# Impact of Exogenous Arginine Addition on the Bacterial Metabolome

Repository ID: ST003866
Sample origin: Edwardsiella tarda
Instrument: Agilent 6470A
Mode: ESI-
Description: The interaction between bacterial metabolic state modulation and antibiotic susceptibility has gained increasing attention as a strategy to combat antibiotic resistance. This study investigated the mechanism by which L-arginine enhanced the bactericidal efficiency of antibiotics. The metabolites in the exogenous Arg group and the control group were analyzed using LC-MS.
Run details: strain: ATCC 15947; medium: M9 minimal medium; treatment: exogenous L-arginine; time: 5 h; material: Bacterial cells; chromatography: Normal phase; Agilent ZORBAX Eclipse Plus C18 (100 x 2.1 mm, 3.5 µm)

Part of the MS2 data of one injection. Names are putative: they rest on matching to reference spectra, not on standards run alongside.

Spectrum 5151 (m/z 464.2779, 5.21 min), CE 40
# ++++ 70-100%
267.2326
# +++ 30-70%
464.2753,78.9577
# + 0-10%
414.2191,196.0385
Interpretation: Likely formula C22H44NO7P ([M-H]-, ion C22H43NO7P-). Estimated probability 0.99.
Peaks:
  m/z 464.2753 C22H43NO7P- precursor
  m/z 267.2326 C17H31O2-
  m/z 78.9577 O3P-

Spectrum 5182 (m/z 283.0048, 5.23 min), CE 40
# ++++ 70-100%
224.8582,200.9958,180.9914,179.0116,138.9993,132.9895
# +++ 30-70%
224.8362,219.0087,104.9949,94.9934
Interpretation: Composition C7H5F6O5-; not identified further. Another ion of the same compound would help confirm this. Estimated probability 0.92.
Peaks:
  m/z 219.0087 C6H4F5O3-
  m/z 200.9958 C6H2F5O2-
  m/z 179.0116 C4H4F5O2-
  m/z 132.9895 C5F3O-
  m/z 104.9949 C4F3-

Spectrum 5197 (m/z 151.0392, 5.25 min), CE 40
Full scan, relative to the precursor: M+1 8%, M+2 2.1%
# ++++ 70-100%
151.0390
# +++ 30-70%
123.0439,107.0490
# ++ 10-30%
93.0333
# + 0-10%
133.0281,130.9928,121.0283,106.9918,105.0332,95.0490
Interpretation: Composition C8H7O3-; not identified further. Estimated probability 1.00.
Peaks:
  m/z 151.0390 C8H7O3- precursor
  m/z 133.0281 C8H5O2-
  m/z 123.0439 C7H7O2-
  m/z 121.0283 C7H5O2-
  m/z 107.0490 C7H7O-
  m/z 105.0332 C7H5O-
  m/z 95.0490 C6H7O-
  m/z 93.0333 C6H5O-

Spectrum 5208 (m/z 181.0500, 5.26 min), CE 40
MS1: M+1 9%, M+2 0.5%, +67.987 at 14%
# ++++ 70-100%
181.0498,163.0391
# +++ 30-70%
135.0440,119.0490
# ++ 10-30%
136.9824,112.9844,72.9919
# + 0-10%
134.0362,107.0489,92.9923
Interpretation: Hydroxyphenyllactic acid, C9H10O4, [M-H]-, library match (level 2). SMILES O=C(O)C(O)Cc1ccc(O)cc1 The isomer 4-Hydroxyphenyllactic acid (CC(O)(C(=O)O)c1ccc(O)cc1) fits about as well.
Peaks:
  m/z 181.0498 C9H9O4- precursor
  m/z 163.0391 C9H7O3-
  m/z 135.0440 C8H7O2-
  m/z 119.0490 C8H7O-
  m/z 107.0489 C7H7O-
  m/z 72.9919 C2HO3-

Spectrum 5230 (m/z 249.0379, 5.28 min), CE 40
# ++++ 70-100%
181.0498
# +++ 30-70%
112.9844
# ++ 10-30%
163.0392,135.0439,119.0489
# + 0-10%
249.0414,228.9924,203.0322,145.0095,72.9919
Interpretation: Composition C10H10NaO6-; not identified further. Another ion of the same compound would help confirm this. Estimated probability 0.98.
Peaks:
  m/z 203.0322 C9H8NaO4-
  m/z 181.0498 C9H9O4-
  m/z 163.0392 C9H7O3-
  m/z 112.9844 C2H2NaO4-

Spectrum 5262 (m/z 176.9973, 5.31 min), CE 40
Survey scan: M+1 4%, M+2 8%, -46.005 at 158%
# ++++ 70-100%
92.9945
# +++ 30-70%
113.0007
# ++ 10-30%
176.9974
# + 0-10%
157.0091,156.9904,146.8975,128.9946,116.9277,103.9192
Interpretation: Composition C4H2F5O2-; not identified further. Estimated probability 0.99.
Peaks:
  m/z 176.9974 C4H2F5O2- precursor
  m/z 156.9904 C4HF4O2-
  m/z 113.0007 C3HF4-
  m/z 92.9945 C3F3-

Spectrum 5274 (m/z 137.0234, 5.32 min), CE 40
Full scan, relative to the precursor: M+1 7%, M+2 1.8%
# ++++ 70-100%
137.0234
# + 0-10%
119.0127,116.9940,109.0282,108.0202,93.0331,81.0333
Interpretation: Composition C7H5O3-; not identified further. Class: Organooxygen compounds. Estimated probability 1.00.
Peaks:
  m/z 137.0234 C7H5O3- precursor
  m/z 109.0282 C6H5O2-
  m/z 93.0331 C6H5O-
  m/z 81.0333 C5H5O-

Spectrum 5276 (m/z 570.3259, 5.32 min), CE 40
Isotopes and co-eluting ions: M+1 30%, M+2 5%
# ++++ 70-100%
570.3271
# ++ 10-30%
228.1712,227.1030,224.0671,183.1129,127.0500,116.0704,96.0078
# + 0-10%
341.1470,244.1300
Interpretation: Composition C25H44N7O8-; not identified further. Class: Carboxylic acids and derivatives. Estimated probability 0.99.
Peaks:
  m/z 570.3271 C25H44N7O8- precursor
  m/z 341.1470 C14H21N4O6-
  m/z 228.1712 C11H22N3O2-
  m/z 183.1129 C9H15N2O2-
  m/z 127.0500 C5H7N2O2-
  m/z 116.0704 C5H10NO2-
  m/z 96.0078 C4H2NO2-

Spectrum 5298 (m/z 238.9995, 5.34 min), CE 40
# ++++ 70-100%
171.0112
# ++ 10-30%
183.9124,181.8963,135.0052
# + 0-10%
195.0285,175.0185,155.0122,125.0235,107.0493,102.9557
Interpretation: Composition C8H8NaO5S-; not identified further. Class: Benzene and substituted derivatives. Another ion of the same compound would help confirm this. Estimated probability 0.93.
Peaks:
  m/z 195.0285 C7H8NaO5-
  m/z 171.0112 C7H7O3S-
  m/z 135.0052 C5H4NaO3-
  m/z 125.0235 C6H5O3-
  m/z 107.0493 C7H7O-

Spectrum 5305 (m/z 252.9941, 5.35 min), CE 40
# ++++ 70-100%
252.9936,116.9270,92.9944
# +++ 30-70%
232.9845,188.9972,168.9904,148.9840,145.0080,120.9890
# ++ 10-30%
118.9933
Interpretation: Composition C6H3F6O4-; not identified further. Estimated probability 0.99.
Peaks:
  m/z 252.9936 C6H3F6O4- precursor
  m/z 188.9972 C5H2F5O2-
  m/z 168.9904 C5HF4O2-
  m/z 148.9840 C5F3O2-
  m/z 145.0080 C4H2F5-
  m/z 120.9890 C4F3O-
  m/z 118.9933 C4HF2O2-
  m/z 92.9944 C3F3-

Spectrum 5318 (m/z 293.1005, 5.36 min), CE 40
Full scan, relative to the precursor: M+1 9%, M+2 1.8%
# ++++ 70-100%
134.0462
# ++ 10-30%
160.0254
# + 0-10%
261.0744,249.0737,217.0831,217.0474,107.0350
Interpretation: Likely formula C11H14N6O4 ([M-H]-, ion C11H13N6O4-). Class: Carboxylic acids and derivatives. Estimated probability 0.96.
Candidates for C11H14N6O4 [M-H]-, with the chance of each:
  COC(=O)C(NC(=O)Nc1ncnc2nc[nH]c12)C(C)O (in silico), p=22%
  none of these, p=78%
Peaks:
  m/z 249.0737 C9H9N6O3-
  m/z 217.0831 C9H9N6O-
  m/z 217.0474 C8H5N6O2-

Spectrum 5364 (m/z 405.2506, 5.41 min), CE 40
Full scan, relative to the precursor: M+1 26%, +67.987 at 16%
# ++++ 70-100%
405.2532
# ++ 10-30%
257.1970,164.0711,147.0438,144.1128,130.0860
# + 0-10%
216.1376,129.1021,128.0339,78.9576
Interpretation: Composition C21H33N4O4-; not identified further. Estimated probability 0.95.
Peaks:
  m/z 405.2532 C21H33N4O4- precursor
  m/z 257.1970 C12H25N4O2-
  m/z 216.1376 C14H18NO-
  m/z 164.0711 C9H10NO2-
  m/z 147.0438 C9H7O2-
  m/z 144.1128 C6H14N3O-
  m/z 130.0860 C6H12NO2-
  m/z 129.1021 C6H13N2O-
  m/z 128.0339 C5H6NO3-

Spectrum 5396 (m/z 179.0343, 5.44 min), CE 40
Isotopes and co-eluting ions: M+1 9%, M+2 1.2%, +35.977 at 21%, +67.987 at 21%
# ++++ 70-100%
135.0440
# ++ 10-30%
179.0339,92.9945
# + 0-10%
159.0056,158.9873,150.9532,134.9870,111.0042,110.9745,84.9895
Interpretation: Likely formula C9H8O4 ([M-H]-, ion C9H7O4-). Estimated probability 0.99.
Peaks:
  m/z 179.0339 C9H7O4- precursor
  m/z 135.0440 C8H7O2-

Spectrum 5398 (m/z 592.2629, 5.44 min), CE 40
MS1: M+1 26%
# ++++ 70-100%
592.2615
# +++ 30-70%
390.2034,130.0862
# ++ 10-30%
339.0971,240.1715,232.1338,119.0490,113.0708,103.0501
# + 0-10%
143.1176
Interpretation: Likely formula C27H39N5O10 ([M-H]-, ion C27H38N5O10-). Class: Polypeptides. Estimated probability 0.90.
Peaks:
  m/z 592.2615 C27H38N5O10- precursor
  m/z 339.0971 C18H15N2O5-
  m/z 240.1715 C12H22N3O2-
  m/z 232.1338 C14H18NO2-
  m/z 143.1176 C7H15N2O-
  m/z 130.0862 C6H12NO2-
  m/z 119.0490 C8H7O-
  m/z 113.0708 C5H9N2O-
  m/z 103.0501 C3H7N2O2-

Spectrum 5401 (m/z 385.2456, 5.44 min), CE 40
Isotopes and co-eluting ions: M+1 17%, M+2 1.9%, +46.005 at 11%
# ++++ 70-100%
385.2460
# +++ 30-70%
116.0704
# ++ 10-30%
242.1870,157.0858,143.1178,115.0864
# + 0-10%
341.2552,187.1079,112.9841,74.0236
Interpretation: Likely formula C18H34N4O5 ([M-H]-, ion C18H33N4O5-). Class: Polypeptides. Estimated probability 0.99.
Peaks:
  m/z 385.2460 C18H33N4O5- precursor
  m/z 341.2552 C17H33N4O3-
  m/z 242.1870 C12H24N3O2-
  m/z 187.1079 C8H15N2O3-
  m/z 157.0858 C8H13O3-
  m/z 143.1178 C7H15N2O-
  m/z 116.0704 C5H10NO2-
  m/z 115.0864 C5H11N2O-
  m/z 74.0236 C2H4NO2-

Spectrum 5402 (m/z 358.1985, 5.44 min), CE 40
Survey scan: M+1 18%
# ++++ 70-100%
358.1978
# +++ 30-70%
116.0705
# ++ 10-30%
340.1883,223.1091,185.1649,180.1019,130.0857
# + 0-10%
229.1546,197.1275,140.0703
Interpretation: Likely formula C16H29N3O6 ([M-H]-, ion C16H28N3O6-). Estimated probability 1.00.
Candidates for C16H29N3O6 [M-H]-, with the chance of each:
  Glu-Leu-Val, CC(C)CC(NC(=O)C(N)CCC(=O)O)C(=O)NC(C(=O)O)C(C)C, p=19%
  Glu-Ile-Val, CCC(C)C(NC(=O)C(N)CCC(=O)O)C(=O)NC(C(=O)O)C(C)C, p=10%
  none of these, p=71%
Peaks:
  m/z 358.1978 C16H28N3O6- precursor
  m/z 340.1883 C16H26N3O5-
  m/z 229.1546 C11H21N2O3-
  m/z 223.1091 C11H15N2O3-
  m/z 197.1275 C10H17N2O2-
  m/z 185.1649 C10H21N2O-
  m/z 180.1019 C10H14NO2-
  m/z 140.0703 C7H10NO2-
  m/z 130.0857 C6H12NO2-
  m/z 116.0705 C5H10NO2-

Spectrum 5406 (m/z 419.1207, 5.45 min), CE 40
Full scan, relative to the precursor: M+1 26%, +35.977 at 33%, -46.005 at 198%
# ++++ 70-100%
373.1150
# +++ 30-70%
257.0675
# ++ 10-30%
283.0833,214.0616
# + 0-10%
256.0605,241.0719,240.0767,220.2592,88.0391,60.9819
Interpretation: Composition C18H19N4O8-; not identified further. Another ion of the same compound would help confirm this. Estimated probability 0.92.
Peaks:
  m/z 373.1150 C17H17N4O6-
  m/z 257.0675 C12H9N4O3-
  m/z 256.0605 C14H10NO4-
  m/z 240.0767 C13H10N3O2-
  m/z 214.0616 C11H8N3O2-
  m/z 88.0391 C3H6NO2-

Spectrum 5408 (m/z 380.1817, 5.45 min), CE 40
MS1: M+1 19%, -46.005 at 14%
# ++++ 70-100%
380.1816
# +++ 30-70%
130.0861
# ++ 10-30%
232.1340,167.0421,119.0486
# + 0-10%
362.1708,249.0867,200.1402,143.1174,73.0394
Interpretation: Composition C16H27N3NaO6-; not identified further. Another ion of the same compound would help confirm this. Estimated probability 0.93.
Peaks:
  m/z 380.1816 C16H27N3NaO6- precursor
  m/z 362.1708 C16H25N3NaO5-
  m/z 232.1340 C14H18NO2-
  m/z 167.0421 C5H8N2NaO3-
  m/z 143.1174 C7H15N2O-
  m/z 130.0861 C6H12NO2-
  m/z 73.0394 C2H5N2O-

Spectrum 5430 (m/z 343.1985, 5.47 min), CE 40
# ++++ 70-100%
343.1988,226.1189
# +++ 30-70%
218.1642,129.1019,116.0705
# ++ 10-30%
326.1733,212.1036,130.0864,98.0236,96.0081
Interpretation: Likely formula C15H28N4O5 ([M-H]-, ion C15H27N4O5-). Estimated probability 0.95.
Peaks:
  m/z 343.1988 C15H27N4O5- precursor
  m/z 326.1733 C15H24N3O5-
  m/z 226.1189 C10H16N3O3-
  m/z 218.1642 C13H20N3-
  m/z 212.1036 C9H14N3O3-
  m/z 130.0864 C6H12NO2-
  m/z 129.1019 C6H13N2O-
  m/z 116.0705 C5H10NO2-
  m/z 98.0236 C4H4NO2-
  m/z 96.0081 C4H2NO2-

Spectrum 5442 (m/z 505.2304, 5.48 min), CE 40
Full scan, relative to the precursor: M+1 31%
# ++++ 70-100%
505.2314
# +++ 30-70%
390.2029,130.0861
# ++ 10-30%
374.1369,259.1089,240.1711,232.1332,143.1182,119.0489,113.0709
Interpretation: Likely formula C24H34N4O8 ([M-H]-, ion C24H33N4O8-). Estimated probability 0.97.
Peaks:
  m/z 505.2314 C24H33N4O8- precursor
  m/z 390.2029 C20H28N3O5-
  m/z 259.1089 C14H15N2O3-
  m/z 240.1711 C12H22N3O2-
  m/z 232.1332 C14H18NO2-
  m/z 143.1182 C7H15N2O-
  m/z 130.0861 C6H12NO2-
  m/z 119.0489 C8H7O-
  m/z 113.0709 C5H9N2O-

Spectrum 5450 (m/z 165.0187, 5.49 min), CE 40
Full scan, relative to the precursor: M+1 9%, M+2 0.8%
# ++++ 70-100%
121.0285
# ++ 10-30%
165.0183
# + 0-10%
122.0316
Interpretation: Likely formula C8H6O4 ([M-H]-, ion C8H5O4-). Estimated probability 0.99.
Candidates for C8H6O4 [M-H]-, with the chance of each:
  Terephthalic acid, O=C(O)c1ccc(C(=O)O)cc1, p=29%
  none of these, p=71%
Peaks:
  m/z 165.0183 C8H5O4- precursor
  m/z 121.0285 C7H5O2-

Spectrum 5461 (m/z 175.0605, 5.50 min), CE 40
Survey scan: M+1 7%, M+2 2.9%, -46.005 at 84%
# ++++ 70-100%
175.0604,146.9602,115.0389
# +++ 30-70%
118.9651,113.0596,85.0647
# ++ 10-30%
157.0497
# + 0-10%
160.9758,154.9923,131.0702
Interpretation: Composition C7H11O5-; not identified further. Estimated probability 1.00.
Peaks:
  m/z 175.0604 C7H11O5- precursor
  m/z 157.0497 C7H9O4-
  m/z 131.0702 C6H11O3-
  m/z 115.0389 C5H7O3-
  m/z 113.0596 C6H9O2-
  m/z 85.0647 C5H9O-

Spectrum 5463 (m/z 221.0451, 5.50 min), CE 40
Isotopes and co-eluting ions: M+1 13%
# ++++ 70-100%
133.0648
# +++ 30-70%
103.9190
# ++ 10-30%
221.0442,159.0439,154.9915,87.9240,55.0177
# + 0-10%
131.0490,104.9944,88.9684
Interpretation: Likely formula C11H10O5 ([M-H]-, ion C11H9O5-). Estimated probability 0.99.
Candidates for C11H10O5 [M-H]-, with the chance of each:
  2-Succinylbenzoate, O=C(O)CCC(=O)c1ccccc1C(=O)O, p=10%
  none of these, p=90%
Peaks:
  m/z 221.0442 C11H9O5- precursor
  m/z 159.0439 C10H7O2-
  m/z 133.0648 C9H9O-
  m/z 131.0490 C9H7O-
  m/z 55.0177 C3H3O-

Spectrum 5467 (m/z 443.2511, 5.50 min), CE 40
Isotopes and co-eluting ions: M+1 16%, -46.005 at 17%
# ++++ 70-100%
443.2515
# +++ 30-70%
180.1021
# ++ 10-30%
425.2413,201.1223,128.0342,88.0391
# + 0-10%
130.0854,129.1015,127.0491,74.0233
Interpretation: Composition C20H35N4O7-; not identified further. Class: Polypeptides. Another ion of the same compound would help confirm this. Estimated probability 0.94.
Peaks:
  m/z 443.2515 C20H35N4O7- precursor
  m/z 425.2413 C20H33N4O6-
  m/z 201.1223 C9H17N2O3-
  m/z 180.1021 C10H14NO2-
  m/z 129.1015 C6H13N2O-
  m/z 128.0342 C5H6NO3-
  m/z 88.0391 C3H6NO2-

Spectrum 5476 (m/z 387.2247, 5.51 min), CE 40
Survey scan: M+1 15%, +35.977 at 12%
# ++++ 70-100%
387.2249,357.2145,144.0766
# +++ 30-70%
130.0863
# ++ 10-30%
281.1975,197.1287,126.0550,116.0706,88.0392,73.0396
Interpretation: Likely formula C17H32N4O6 ([M-H]-, ion C17H31N4O6-). Estimated probability 0.90.
Peaks:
  m/z 387.2249 C17H31N4O6- precursor
  m/z 357.2145 C16H29N4O5-
  m/z 197.1287 C10H17N2O2-
  m/z 144.0766 C5H10N3O2-
  m/z 130.0863 C6H12NO2-
  m/z 126.0550 C6H8NO2-
  m/z 116.0706 C5H10NO2-
  m/z 88.0392 C3H6NO2-
  m/z 73.0396 C2H5N2O-

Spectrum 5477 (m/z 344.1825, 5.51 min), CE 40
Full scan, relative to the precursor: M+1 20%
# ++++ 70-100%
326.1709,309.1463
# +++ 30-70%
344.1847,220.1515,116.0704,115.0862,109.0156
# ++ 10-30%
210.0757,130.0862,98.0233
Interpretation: Likely formula C15H27N3O6 ([M-H]-, ion C15H26N3O6-). Estimated probability 0.95.
Peaks:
  m/z 344.1847 C15H26N3O6- precursor
  m/z 326.1709 C15H24N3O5-
  m/z 309.1463 C15H21N2O5-
  m/z 210.0757 C10H12NO4-
  m/z 130.0862 C6H12NO2-
  m/z 116.0704 C5H10NO2-
  m/z 115.0862 C5H11N2O-
  m/z 98.0233 C4H4NO2-

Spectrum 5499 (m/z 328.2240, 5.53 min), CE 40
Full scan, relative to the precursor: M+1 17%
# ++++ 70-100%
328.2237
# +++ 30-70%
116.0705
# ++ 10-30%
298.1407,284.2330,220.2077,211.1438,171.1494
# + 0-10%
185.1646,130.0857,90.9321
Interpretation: Likely formula C16H31N3O4 ([M-H]-, ion C16H30N3O4-). Estimated probability 0.96.
Peaks:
  m/z 328.2237 C16H30N3O4- precursor
  m/z 284.2330 C15H30N3O2-
  m/z 220.2077 C15H26N-
  m/z 211.1438 C11H19N2O2-
  m/z 185.1646 C10H21N2O-
  m/z 171.1494 C9H19N2O-
  m/z 130.0857 C6H12NO2-
  m/z 116.0705 C5H10NO2-

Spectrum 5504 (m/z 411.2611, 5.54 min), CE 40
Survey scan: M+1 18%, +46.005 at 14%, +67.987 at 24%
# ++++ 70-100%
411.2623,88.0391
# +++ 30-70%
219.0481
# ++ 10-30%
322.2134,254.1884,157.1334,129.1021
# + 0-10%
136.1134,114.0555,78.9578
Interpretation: Likely formula C20H36N4O5 ([M-H]-, ion C20H35N4O5-). Class: Polypeptides. Estimated probability 0.94.
Peaks:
  m/z 411.2623 C20H35N4O5- precursor
  m/z 322.2134 C17H28N3O3-
  m/z 157.1334 C8H17N2O-
  m/z 136.1134 C9H14N-
  m/z 129.1021 C6H13N2O-
  m/z 114.0555 C5H8NO2-
  m/z 88.0391 C3H6NO2-

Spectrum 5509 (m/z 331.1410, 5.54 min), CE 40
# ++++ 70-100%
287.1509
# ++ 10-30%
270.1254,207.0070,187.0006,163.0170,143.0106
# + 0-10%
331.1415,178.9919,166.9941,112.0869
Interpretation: Likely formula C16H20N4O4 ([M-H]-, ion C16H19N4O4-). Estimated probability 0.94.
Peaks:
  m/z 331.1415 C16H19N4O4- precursor
  m/z 287.1509 C15H19N4O2-
  m/z 270.1254 C15H16N3O2-
  m/z 143.0106 C4H3N2O4-
  m/z 112.0869 C5H10N3-

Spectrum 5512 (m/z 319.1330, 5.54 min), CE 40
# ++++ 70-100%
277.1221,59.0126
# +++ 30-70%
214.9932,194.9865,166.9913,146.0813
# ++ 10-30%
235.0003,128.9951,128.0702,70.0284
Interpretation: Composition C13H23N2O5S-; not identified further. Class: Carboxylic acids and derivatives. Estimated probability 1.00.
Peaks:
  m/z 277.1221 C11H21N2O4S-
  m/z 146.0813 C6H12NO3-
  m/z 128.9951 C3HN2O4-
  m/z 128.0702 C6H10NO2-
  m/z 70.0284 C3H4NO-
  m/z 59.0126 C2H3O2-
